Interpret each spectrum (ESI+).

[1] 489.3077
(70.0652 m/z, 100) = C4H8N+ / (263.1388 m/z, 85) = C14H19N2O3+ / (86.0964 m/z, 25) = C5H12N+ / (199.1805 m/z, 15) = C11H23N2O+ / (229.1545 m/z, 5) = C11H21N2O3+ / (264.1422 m/z, 5) / (217.1348 m/z, 3) / (120.0807 m/z, 2) / (227.1749 m/z, 2) / (166.0864 m/z, 2) / (71.0686 m/z, 1) / (233.1652 m/z, 1)
Best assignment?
Composition C26H41N4O5+; not identified further. Likely class: Polypeptides. tR 3.9 min.

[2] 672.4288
(86.0964 m/z, 100) = C5H12N+ / (297.1555 m/z, 83) = C13H21N4O4+ / (315.1659 m/z, 49) / (400.2552 m/z, 28) / (287.1710 m/z, 26) = C12H23N4O4+ / (269.1605 m/z, 26) = C12H21N4O3+ / (199.1804 m/z, 21) = C11H23N2O+ / (410.2393 m/z, 20) / (382.2444 m/z, 19) / (227.1752 m/z, 19) = C12H23N2O2+ / (171.1127 m/z, 15) = C8H15N2O2+ / (383.2281 m/z, 15) / (228.1341 m/z, 14) = C10H18N3O3+ / (240.1339 m/z, 12) = C11H18N3O3+ / (296.1967 m/z, 12) = C15H26N3O3+ / (428.2498 m/z, 11) = C19H34N5O6+ / (202.0820 m/z, 11) = C7H12N3O4+ / (365.2180 m/z, 10)
Annotation?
Likely formula C31H57N7O9 ([M+H]+, ion C31H58N7O9+). Likely class: Carboxylic acids and derivatives. tR 3.8 min.

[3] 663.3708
(86.0964 m/z, 100) = C5H12N+ / (199.1804 m/z, 63) = C11H23N2O+ / (72.0808 m/z, 63) = C4H10N+ / (286.1393 m/z, 44) = C12H20N3O5+ / (227.1752 m/z, 41) = C12H23N2O2+ / (357.2125 m/z, 20) / (272.1240 m/z, 19) = C11H18N3O5+ / (399.2226 m/z, 15) = C18H31N4O6+ / (187.1079 m/z, 13) = C8H15N2O3+ / (385.2091 m/z, 9) / (265.1544 m/z, 8) = C14H21N2O3+ / (244.1287 m/z, 6) = C10H18N3O4+ / (166.0859 m/z, 6) = C9H12NO2+ / (120.0806 m/z, 6) = C8H10N+ / (284.1969 m/z, 6) = C14H26N3O3+ / (215.1022 m/z, 5) = C9H15N2O4+ / (233.1641 m/z, 5) = C14H21N2O+ / (253.2265 m/z, 5) = C15H29N2O+
Identity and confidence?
Likely formula C32H50N6O9 ([M+H]+, ion C32H51N6O9+). tR 3.8 min.

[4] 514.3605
(86.0964 m/z, 100) = C5H12N+ / (270.1809 m/z, 19) = C13H24N3O3+ / (199.1804 m/z, 12) = C11H23N2O+ / (157.0972 m/z, 11) = C7H13N2O2+ / (129.1022 m/z, 8) = C6H13N2O+ / (245.1858 m/z, 8) = C12H25N2O3+ / (72.0809 m/z, 6) = C4H10N+ / (225.1595 m/z, 6) = C12H21N2O2+ / (227.1751 m/z, 6) = C12H23N2O2+ / (159.0917 m/z, 4) = C10H11N2+ / (70.0652 m/z, 3) / (87.0998 m/z, 2) / (171.1128 m/z, 2) / (200.1390 m/z, 2) / (185.1646 m/z, 2) / (132.1018 m/z, 2) / (69.0700 m/z, 1) / (271.1839 m/z, 1)
Which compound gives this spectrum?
Composition C25H48N5O6+; not identified further. tR 3.9 min.

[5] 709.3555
(219.1127 m/z, 100) = C12H15N2O2+ / (263.1388 m/z, 99) = C14H19N2O3+ / (70.0652 m/z, 80) = C4H8N+ / (191.1177 m/z, 44) = C11H15N2O+ / (72.0808 m/z, 38) = C4H10N+ / (120.0807 m/z, 31) = C8H10N+ / (166.0862 m/z, 24) = C9H12NO2+ / (209.0919 m/z, 14) = C10H13N2O3+ / (229.1179 m/z, 12) = C10H17N2O4+ / (318.1805 m/z, 11) = C17H24N3O3+ / (181.0970 m/z, 9) = C9H13N2O2+ / (264.1422 m/z, 5) / (86.0965 m/z, 5) = C5H12N+ / (201.1232 m/z, 5) = C9H17N2O3+ / (219.1488 m/z, 5) = C13H19N2O+ / (247.1437 m/z, 5) = C14H19N2O2+ / (201.0873 m/z, 5) / (220.1165 m/z, 5)
What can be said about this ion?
Composition C36H49N6O9+; not identified further. Likely class: Carboxylic acids and derivatives. tR 3.7 min.

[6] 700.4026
(302.1708 m/z, 100) = C13H24N3O5+ / (70.0652 m/z, 96) = C4H8N+ / (300.1704 m/z, 85) = C17H22N3O2+ / (185.0920 m/z, 68) = C8H13N2O3+ / (272.1755 m/z, 42) = C16H22N3O+ / (141.1022 m/z, 42) = C7H13N2O+ / (205.1182 m/z, 32) = C8H17N2O4+ / (86.0964 m/z, 30) = C5H12N+ / (157.0972 m/z, 23) = C7H13N2O2+ / (72.0809 m/z, 22) = C4H10N+ / (187.0866 m/z, 19) = C11H11N2O+ / (130.0651 m/z, 10) = C9H8N+ / (284.1600 m/z, 10) = C13H22N3O4+ / (303.1743 m/z, 7) / (197.1284 m/z, 6) = C10H17N2O2+ / (132.0809 m/z, 6) = C9H10N+ / (401.2400 m/z, 6) = C18H33N4O6+ / (167.0816 m/z, 5) = C8H11N2O2+
Best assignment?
Likely formula C35H53N7O8 ([M+H]+, ion C35H54N7O8+). Likely class: Polypeptides. tR 3.9 min.

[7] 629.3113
(104.0528 m/z, 100) = C4H10NS+ / (70.0652 m/z, 95) = C4H8N+ / (201.1055 m/z, 37) = C9H17N2OS+ / (284.1390 m/z, 33) / (498.2708 m/z, 32) = C26H36N5O5+ / (326.1530 m/z, 24) / (256.1442 m/z, 24) / (287.1386 m/z, 20) / (401.2179 m/z, 19) / (304.1652 m/z, 18) = C16H22N3O3+ / (181.0970 m/z, 17) = C9H13N2O2+ / (159.0916 m/z, 15) = C10H11N2+ / (125.0710 m/z, 14) = C6H9N2O+ / (229.1003 m/z, 14) / (126.0550 m/z, 9) = C6H8NO2+ / (56.0498 m/z, 9) = C3H6N+ / (86.0965 m/z, 8) = C5H12N+ / (215.1390 m/z, 8) = C10H19N2O3+
Which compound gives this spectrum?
Likely formula C31H44N6O6S ([M+H]+, ion C31H45N6O6S+). Likely class: Polypeptides. tR 3.8 min.
Structure candidates for C31H44N6O6S [M+H]+, most likely first: CSCCC(N)C(=O)N1CCCC1C(=O)N1CCCC1C(=O)NC(Cc1c[nH]c2ccccc12)C(=O)NC(C(=O)O)C(C)C (in silico) (0.22); other (0.78)

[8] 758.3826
(86.0964 m/z, 100) = C5H12N+ / (159.0917 m/z, 79) = C10H11N2+ / (273.1347 m/z, 64) = C14H17N4O2+ / (301.1292 m/z, 58) / (246.1084 m/z, 51) = C9H16N3O5+ / (130.0651 m/z, 49) = C9H8N+ / (228.0980 m/z, 49) = C9H14N3O4+ / (228.1337 m/z, 44) = C10H18N3O3+ / (201.1232 m/z, 39) = C9H17N2O3+ / (72.0809 m/z, 33) = C4H10N+ / (240.1341 m/z, 30) = C11H18N3O3+ / (173.1286 m/z, 28) = C8H17N2O2+ / (300.1567 m/z, 28) = C14H18N7O+ / (159.0765 m/z, 27) = C6H11N2O3+ / (258.1624 m/z, 23) / (341.1814 m/z, 22) / (223.0865 m/z, 19) = C14H11N2O+ / (284.1022 m/z, 17) = C15H14N3O3+
What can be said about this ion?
Likely formula C35H51N9O10 ([M+H]+, ion C35H52N9O10+). Likely class: Carboxylic acids and derivatives. tR 3.8 min.

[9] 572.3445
(245.1284 m/z, 100) = C14H17N2O2+ / (217.1335 m/z, 70) = C13H17N2O+ / (229.1545 m/z, 65) = C11H21N2O3+ / (70.0652 m/z, 59) = C4H8N+ / (86.0965 m/z, 10) = C5H12N+ / (344.1964 m/z, 6) = C19H26N3O3+ / (246.1319 m/z, 5) / (72.0808 m/z, 5) = C4H10N+ / (197.1283 m/z, 3) / (218.1374 m/z, 3) / (302.1500 m/z, 3) / (230.1583 m/z, 3) / (120.0808 m/z, 3) / (183.1490 m/z, 3) / (328.2220 m/z, 2) / (169.1335 m/z, 2) / (303.1517 m/z, 1)
Annotation?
Likely formula C30H45N5O6 ([M+H]+, ion C30H46N5O6+). tR 3.8 min.
Structure candidates for C30H45N5O6 [M+H]+, most likely first: CCC(C)C(NC(=O)C1CCCN1C(=O)C(NC(=O)C(Cc1ccccc1)NC(=O)C1CCCN1)C(C)C)C(=O)O (in silico) (0.15); other (0.85)

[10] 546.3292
(229.1546 m/z, 100) = C11H21N2O3+ / (70.0652 m/z, 61) = C4H8N+ / (219.1127 m/z, 27) = C12H15N2O2+ / (72.0809 m/z, 22) = C4H10N+ / (86.0964 m/z, 17) = C5H12N+ / (191.1179 m/z, 13) = C11H15N2O+ / (120.0807 m/z, 8) = C8H10N+ / (216.1016 m/z, 5) = C13H14NO2+ / (230.1578 m/z, 5) / (159.0919 m/z, 4) = C10H11N2+ / (130.0652 m/z, 4) = C9H8N+ / (185.1288 m/z, 3) / (104.0528 m/z, 3) / (316.1284 m/z, 3) / (170.0605 m/z, 3) / (288.1328 m/z, 3) / (183.1495 m/z, 2) / (299.1035 m/z, 2)
Identity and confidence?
Composition C28H44N5O6+; not identified further. Likely class: Polypeptides. tR 3.8 min.

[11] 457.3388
(86.0964 m/z, 100) = C5H12N+ / (199.1804 m/z, 51) = C11H23N2O+ / (227.1752 m/z, 30) = C12H23N2O2+ / (231.1702 m/z, 17) = C11H23N2O3+ / (70.0652 m/z, 4) = C4H8N+ / (185.1655 m/z, 3) / (87.0997 m/z, 2) / (183.1491 m/z, 2) / (200.1841 m/z, 2) / (184.1527 m/z, 2) / (228.1784 m/z, 1) / (72.0809 m/z, 1) / (69.0699 m/z, 1) / (118.0864 m/z, 1) / (211.1442 m/z, 1)
Best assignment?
Composition C23H45N4O5+; not identified further. tR 3.7 min.

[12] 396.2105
(283.1261 m/z, 100) = C11H20N2NaO5+ / (396.2100 m/z, 59) = precursor / (170.0423 m/z, 18) = C5H9NNaO4+ / (237.1199 m/z, 8) = C10H18N2NaO3+ / (86.0965 m/z, 8) = C5H12N+ / (265.1155 m/z, 7) = C11H18N2NaO4+ / (70.0651 m/z, 6) = C4H8N+ / (378.2000 m/z, 4) / (120.0808 m/z, 3) / (253.1152 m/z, 3) / (284.1295 m/z, 3) / (366.1995 m/z, 2) / (72.0808 m/z, 2) / (154.0836 m/z, 1) / (87.0998 m/z, 1)
Identity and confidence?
Likely formula C17H31N3O6 ([M+Na]+, ion C17H31N3NaO6+). tR 3.8 min.

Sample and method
Species named by the depositors: Mammalia
Acquired on: Q Exactive
Study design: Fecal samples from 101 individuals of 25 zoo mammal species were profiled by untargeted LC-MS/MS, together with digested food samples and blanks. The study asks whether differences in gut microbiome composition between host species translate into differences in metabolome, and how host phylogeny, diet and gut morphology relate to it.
This injection: extract: 50% methanol; material: in vitro digested food; method: LC-MS/MS, Q Exactive, DDA
Data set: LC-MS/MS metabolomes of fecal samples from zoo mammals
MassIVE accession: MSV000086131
